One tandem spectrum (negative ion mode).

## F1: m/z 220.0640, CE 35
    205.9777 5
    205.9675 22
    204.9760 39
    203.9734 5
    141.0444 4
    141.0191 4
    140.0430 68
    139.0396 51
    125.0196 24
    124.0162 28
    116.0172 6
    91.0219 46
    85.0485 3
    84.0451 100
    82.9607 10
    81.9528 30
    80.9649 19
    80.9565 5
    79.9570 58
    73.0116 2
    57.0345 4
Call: Ion C8H14NO4S-, likely [M-H]- of C8H15NO4S; structure open. Class: Carboxylic acids and derivatives. Elutes at 163 s.
Assigned peaks: 141.0191 C6H5O4- | 139.0396 C7H7O3- | 124.0162 C6H4O3-• | 116.0172 C4H6NOS- | 91.0219 C3H7OS- | 84.0451 C4H6NO- | 80.9649 HO3S-
Chance of each structure for C8H15NO4S [M-H]-: N-Acetyl-S- (3-hydroxypropyl)-cysteine, CC(=O)NC(CSCCCO)C(=O)O, p=0.10 | N-Acetyl-S-(2-hydroxypropyl)-cysteine, CC(=O)NC(CSCC(C)O)C(=O)O, p=0.09 | not listed, p=0.81

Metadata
Instrument: Thermo Orbitrap Exploris 480
Study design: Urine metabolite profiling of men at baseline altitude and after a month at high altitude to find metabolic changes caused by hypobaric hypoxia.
Run type: pooled QC
This injection: material: Urine; chromatography: Reversed phase; ACQUITY UPLC HSS C18 (100 x 2.1mm,1.8um); sample source: Solvent Mixture
Data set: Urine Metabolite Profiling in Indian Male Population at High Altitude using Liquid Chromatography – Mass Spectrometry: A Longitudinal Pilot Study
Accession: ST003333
